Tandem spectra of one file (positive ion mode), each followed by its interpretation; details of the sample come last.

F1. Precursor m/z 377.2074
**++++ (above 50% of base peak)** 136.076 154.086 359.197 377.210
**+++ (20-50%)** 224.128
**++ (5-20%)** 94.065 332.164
Unassigned. Observed at 2.8 min.

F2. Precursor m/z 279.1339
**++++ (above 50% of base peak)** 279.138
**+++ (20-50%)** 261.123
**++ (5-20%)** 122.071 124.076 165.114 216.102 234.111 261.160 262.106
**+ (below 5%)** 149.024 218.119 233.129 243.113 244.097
No annotation. Observed at 2.8 min.

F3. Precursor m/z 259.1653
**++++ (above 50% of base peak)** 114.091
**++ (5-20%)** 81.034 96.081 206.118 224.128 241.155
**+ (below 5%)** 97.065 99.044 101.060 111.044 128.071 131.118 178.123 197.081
Ion C12H23N2O4+, likely [M+H]+ of C12H22N2O4; structure open. (p = 0.99). Observed at 2.8 min.
Peaks: m/z 81.034 C5H5O+; m/z 96.081 C6H10N+; m/z 114.091 C6H12NO+; m/z 131.118 C6H15N2O+; m/z 206.118 C12H16NO2+ (2 H2O + NH3 lost); m/z 224.128 C12H18NO3+ (H2O + NH3 lost); m/z 241.155 C12H21N2O3+ (H2O lost)
Ranked candidates for C12H22N2O4 [M+H]+: NC(=O)CCCCCNC(=O)CCCCC(=O)O (in silico) 15%; none of these 85%

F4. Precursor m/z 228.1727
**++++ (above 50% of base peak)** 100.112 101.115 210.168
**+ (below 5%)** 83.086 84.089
Unknown. Observed at 2.9 min.

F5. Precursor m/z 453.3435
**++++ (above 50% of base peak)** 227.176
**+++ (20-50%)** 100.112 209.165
The ion is C24H45N4O4+. (p = 0.91). Observed at 2.9 min.
Peaks: m/z 100.112 C6H14N+; m/z 209.165 C12H21N2O+; m/z 227.176 C12H23N2O2+

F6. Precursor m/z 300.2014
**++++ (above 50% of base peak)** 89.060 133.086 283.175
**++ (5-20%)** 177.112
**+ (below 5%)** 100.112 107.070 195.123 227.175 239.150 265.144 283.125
C12H26O7, seen as [M+NH4]+; assigned to Hexaethylene glycol, OCCOCCOCCOCCOCCOCCO. (p = 0.95). Observed at 2.9 min.
Peaks: m/z 89.060 C4H9O2+ (piece *CCOCCO); m/z 133.086 C6H13O3+ (piece *CCOCCOCCO); m/z 239.150 C10H23O6+ (piece *OCCOCCOCCOCCOCCO); m/z 283.175 C12H27O7+ (NH3 lost)
Ranked candidates for C12H26O7 [M+NH4]+: Hexaethylene glycol, OCCOCCOCCOCCOCCOCCO 95%; none of these 5%

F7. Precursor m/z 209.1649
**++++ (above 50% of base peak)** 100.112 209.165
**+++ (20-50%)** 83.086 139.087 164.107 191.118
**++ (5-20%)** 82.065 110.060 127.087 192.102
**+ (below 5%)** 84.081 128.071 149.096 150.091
The ion is C12H21N2O+. (p = 0.96). Observed at 3.0 min.
Peaks: m/z 82.065 C5H8N+; m/z 83.086 C6H11+; m/z 84.081 C5H10N+; m/z 100.112 C6H14N+; m/z 110.060 C6H8NO+ (C6H13N lost); m/z 127.087 C6H11N2O+ (C6H10 lost); m/z 139.087 C7H11N2O+ (C5H10 lost); m/z 150.091 C9H12NO+ (C3H9N lost); m/z 164.107 C10H14NO+ (C2H7N lost); m/z 209.165 precursor

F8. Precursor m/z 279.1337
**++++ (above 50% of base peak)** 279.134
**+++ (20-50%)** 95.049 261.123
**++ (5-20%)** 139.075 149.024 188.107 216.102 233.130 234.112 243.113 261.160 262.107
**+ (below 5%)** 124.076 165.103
Ion formula probably C14H19N2O4+. (p = 0.85). Observed at 3.0 min.
Peaks: m/z 95.049 C6H7O+; m/z 124.076 C7H10NO+; m/z 139.075 C8H11O2+; m/z 149.024 C8H5O3+; m/z 165.103 C9H13N2O+; m/z 188.107 C12H14NO+ (C2H5NO3 lost); m/z 216.102 C13H14NO2+ (CH5NO2 lost); m/z 234.112 C13H16NO3+ (CH3NO lost); m/z 243.113 C14H15N2O2+ (2 H2O lost); m/z 261.123 C14H17N2O3+ (H2O lost); m/z 262.107 C14H16NO4+ (NH3 lost); m/z 279.134 precursor

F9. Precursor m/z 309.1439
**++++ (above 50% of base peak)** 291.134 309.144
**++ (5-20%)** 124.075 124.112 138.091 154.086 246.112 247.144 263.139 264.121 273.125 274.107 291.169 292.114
The ion is C15H21N2O5+. (p = 0.99). Observed at 3.0 min.
Peaks: m/z 124.075 C7H10NO+; m/z 124.112 C8H14N+; m/z 138.091 C8H12NO+; m/z 154.086 C8H12NO2+; m/z 246.112 C14H16NO3+ (CH5NO2 lost); m/z 247.144 C14H19N2O2+ (CH2O3 lost); m/z 263.139 C14H19N2O3+ (CH2O2 lost); m/z 274.107 C15H16NO4+ (H2O + NH3 lost); m/z 291.134 C15H19N2O4+ (H2O lost); m/z 309.144 precursor

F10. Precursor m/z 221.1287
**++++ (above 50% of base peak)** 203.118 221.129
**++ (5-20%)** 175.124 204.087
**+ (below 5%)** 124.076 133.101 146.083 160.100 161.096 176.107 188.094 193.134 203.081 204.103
Ion C12H17N2O2+, likely [M+H]+ of C12H16N2O2; structure open. (p = 0.79). Observed at 3.0 min.
Peaks: m/z 175.124 C11H15N2+ (CH2O2 lost); m/z 176.107 C11H14NO+ (CH3NO lost); m/z 203.118 C12H15N2O+ (H2O lost); m/z 221.129 precursor

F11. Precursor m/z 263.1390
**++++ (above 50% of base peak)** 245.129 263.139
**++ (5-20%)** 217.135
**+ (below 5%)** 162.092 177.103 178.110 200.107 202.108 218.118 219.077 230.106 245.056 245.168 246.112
The ion is C14H19N2O3+. (p = 1.00). Observed at 3.0 min.
Peaks: m/z 218.118 C13H16NO2+ (CH3NO lost); m/z 219.077 C11H11N2O3+ (C3H8 lost); m/z 245.129 C14H17N2O2+ (H2O lost); m/z 246.112 C14H16NO3+ (NH3 lost); m/z 263.139 precursor

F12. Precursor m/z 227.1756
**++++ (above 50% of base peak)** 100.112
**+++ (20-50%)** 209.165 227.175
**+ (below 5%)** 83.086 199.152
The ion is C12H23N2O2+. (p = 1.00). Observed at 3.0 min.
Peaks: m/z 83.086 C6H11+; m/z 100.112 C6H14N+; m/z 209.165 C12H21N2O+ (H2O lost); m/z 227.175 precursor

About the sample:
Source given for the study: environmental samples
Instrument: Q Exactive
Material: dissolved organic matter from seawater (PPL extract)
Extract: solid phase extraction (PPL), methanol
Method: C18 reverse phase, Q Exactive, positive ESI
Dataset: Lab ETNP 2017 and 2018
